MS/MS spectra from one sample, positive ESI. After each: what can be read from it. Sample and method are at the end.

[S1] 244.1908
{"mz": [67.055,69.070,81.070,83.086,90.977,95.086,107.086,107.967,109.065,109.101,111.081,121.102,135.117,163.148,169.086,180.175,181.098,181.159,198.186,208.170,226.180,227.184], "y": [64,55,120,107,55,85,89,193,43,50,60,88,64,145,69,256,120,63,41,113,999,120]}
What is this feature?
C13H26NO3+; most likely C13H25NO3 as [M+H]+. No structure assigned. Class: Fatty Acyls. RT = 5.7 min.
Chance of each structure for C13H25NO3 [M+H]+: 13-amino-13-oxotridecanoic acid, NC(=O)CCCCCCCCCCCC(=O)O (in silico) 21% | other 79%
Annotated peaks: 226.180 C13H24NO2+ (loss of H2O) | 208.170 C13H22NO+ (loss of 2 H2O) | 198.186 C12H24NO+ (loss of CH2O2) | 181.159 C12H21O+ (loss of CH5NO2) | 180.175 C12H22N+ (loss of CH2O2 + H2O) | 163.148 C12H19+ (loss of CH7NO3) | 135.117 C10H15+ (loss of C3H11NO3) | 121.102 C9H13+ (loss of C4H13NO3) | 111.081 C7H11O+ (loss of C6H15NO2) | 109.101 C8H13+ (loss of C5H13NO3) | 109.065 C7H9O+ (loss of C6H17NO2) | 107.086 C8H11+ (loss of C5H15NO3) | 95.086 C7H11+ (loss of C6H15NO3) | 83.086 C6H11+ (loss of C7H15NO3) | 81.070 C6H9+ (loss of C7H17NO3) | 69.070 C5H9+ (loss of C8H17NO3) | 67.055 C5H7+ (loss of C8H19NO3)

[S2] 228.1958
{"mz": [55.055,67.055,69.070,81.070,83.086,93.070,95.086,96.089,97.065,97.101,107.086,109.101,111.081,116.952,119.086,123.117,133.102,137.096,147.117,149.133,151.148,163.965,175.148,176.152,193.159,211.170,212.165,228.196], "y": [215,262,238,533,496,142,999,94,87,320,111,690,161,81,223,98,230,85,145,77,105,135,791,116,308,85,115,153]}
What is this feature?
Ion formula C13H26NO2+; adduct and structure open. Class: Fatty Acyls. RT = 5.7 min.
Annotated peaks: 228.196 C13H26NO2+ (precursor) | 212.165 C12H22NO2+ (loss of CH4) | 211.170 C13H23O2+ (loss of NH3) | 193.159 C13H21O+ (loss of H2O + NH3) | 175.148 C13H19+ (loss of 2 H2O + NH3) | 151.148 C11H19+ (loss of C2H7NO2) | 149.133 C11H17+ (loss of C2H9NO2) | 147.117 C11H15+ (loss of C2H11NO2) | 133.102 C10H13+ (loss of C3H13NO2) | 123.117 C9H15+ (loss of C4H11NO2) | 119.086 C9H11+ (loss of C4H15NO2) | 111.081 C7H11O+ (loss of C6H15NO) | 109.101 C8H13+ (loss of C5H13NO2) | 107.086 C8H11+ (loss of C5H15NO2) | 97.101 C7H13+ (loss of C6H13NO2) | 97.065 C6H9O+ (loss of C7H17NO) | 95.086 C7H11+ (loss of C6H15NO2) | 93.070 C7H9+ (loss of C6H17NO2) | 83.086 C6H11+ (loss of C7H15NO2) | 81.070 C6H9+ (loss of C7H17NO2) | 69.070 C5H9+ (loss of C8H17NO2) | 67.055 C5H7+ (loss of C8H19NO2) | 55.055 C4H7+ (loss of C9H19NO2)

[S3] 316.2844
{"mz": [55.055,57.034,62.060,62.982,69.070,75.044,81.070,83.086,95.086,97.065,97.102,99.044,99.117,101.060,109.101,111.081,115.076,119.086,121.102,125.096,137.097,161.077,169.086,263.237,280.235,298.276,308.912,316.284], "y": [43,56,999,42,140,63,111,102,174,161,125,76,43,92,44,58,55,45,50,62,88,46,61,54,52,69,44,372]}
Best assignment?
C18H38NO3+; most likely C18H37NO3 as [M+H]+. No structure assigned. RT = 5.8 min.
Chance of each structure for C18H37NO3 [M+H]+: O=C(CCCCCCCCCCCCCCCO)NCCO (in silico) 13% | NCCOC(=O)CCCCCCCCCCCCCCCO (in silico) 4% | other 83%
Annotated peaks: 316.284 C18H38NO3+ (precursor) | 263.237 C18H31O+ (loss of 2 H2O + NH3) | 137.097 C9H13O+ (loss of C9H25NO2) | 125.096 C8H13O+ (loss of C10H25NO2) | 121.102 C9H13+ (loss of C9H25NO3) | 119.086 C9H11+ (loss of C9H27NO3) | 115.076 C6H11O2+ | 111.081 C7H11O+ | 109.101 C8H13+ | 101.060 C5H9O2+ | 99.117 C7H15+ | 99.044 C5H7O2+ | 97.102 C7H13+ | 97.065 C6H9O+ | 95.086 C7H11+ | 83.086 C6H11+ | 81.070 C6H9+ | 75.044 C3H7O2+ | 69.070 C5H9+ | 62.060 C2H8NO+ | 57.034 C3H5O+ | 55.055 C4H7+

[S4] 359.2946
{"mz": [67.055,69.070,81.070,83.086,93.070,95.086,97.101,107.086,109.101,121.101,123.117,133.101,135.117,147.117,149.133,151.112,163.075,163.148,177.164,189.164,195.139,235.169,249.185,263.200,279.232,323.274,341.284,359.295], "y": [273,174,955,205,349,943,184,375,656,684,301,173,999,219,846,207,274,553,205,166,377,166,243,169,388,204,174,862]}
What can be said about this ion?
[M+H-H2O]+ of Lithocholic acid (C24H40O3); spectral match. CC(CCC(=O)O)C1CCC2C3CCC4CC(O)CCC4(C)C3CCC12C. Class: Lipids and lipid-like molecules / Steroids and steroid derivatives. RT = 5.8 min.
Annotated peaks: 359.295 C24H39O2+ (precursor) | 341.284 C24H37O+ (loss of H2O) | 323.274 C24H35+ (loss of 2 H2O) | 263.200 C17H27O2+ (loss of C7H12) | 249.185 C16H25O2+ (loss of C8H14) | 235.169 C15H23O2+ (loss of C9H16) | 195.139 C12H19O2+ (loss of C12H20) | 189.164 C14H21+ (loss of C10H18O2) | 177.164 C13H21+ (loss of C11H18O2) | 163.148 C12H19+ (loss of C12H20O2) | 149.133 C11H17+ | 147.117 C11H15+ | 135.117 C10H15+ | 133.101 C10H13+ | 123.117 C9H15+ | 121.101 C9H13+ | 109.101 C8H13+ | 107.086 C8H11+ | 97.101 C7H13+ | 95.086 C7H11+ | 93.070 C7H9+ | 83.086 C6H11+ | 81.070 C6H9+ | 69.070 C5H9+ | 67.055 C5H7+

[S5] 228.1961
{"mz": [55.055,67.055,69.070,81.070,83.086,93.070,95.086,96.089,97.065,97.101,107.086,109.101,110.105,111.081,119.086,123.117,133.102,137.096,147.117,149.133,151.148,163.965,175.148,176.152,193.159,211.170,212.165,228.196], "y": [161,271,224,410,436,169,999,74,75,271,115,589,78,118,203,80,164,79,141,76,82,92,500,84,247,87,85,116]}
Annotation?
Ion formula C13H26NO2+; adduct and structure open. Class: Fatty Acyls. RT = 5.9 min.
Annotated peaks: 228.196 C13H26NO2+ (precursor) | 212.165 C12H22NO2+ (loss of CH4) | 211.170 C13H23O2+ (loss of NH3) | 193.159 C13H21O+ (loss of H2O + NH3) | 175.148 C13H19+ (loss of 2 H2O + NH3) | 151.148 C11H19+ (loss of C2H7NO2) | 149.133 C11H17+ (loss of C2H9NO2) | 147.117 C11H15+ (loss of C2H11NO2) | 133.102 C10H13+ (loss of C3H13NO2) | 123.117 C9H15+ (loss of C4H11NO2) | 119.086 C9H11+ (loss of C4H15NO2) | 111.081 C7H11O+ (loss of C6H15NO) | 109.101 C8H13+ (loss of C5H13NO2) | 107.086 C8H11+ (loss of C5H15NO2) | 97.101 C7H13+ (loss of C6H13NO2) | 97.065 C6H9O+ (loss of C7H17NO) | 95.086 C7H11+ (loss of C6H15NO2) | 93.070 C7H9+ (loss of C6H17NO2) | 83.086 C6H11+ (loss of C7H15NO2) | 81.070 C6H9+ (loss of C7H17NO2) | 69.070 C5H9+ (loss of C8H17NO2) | 67.055 C5H7+ (loss of C8H19NO2) | 55.055 C4H7+ (loss of C9H19NO2)
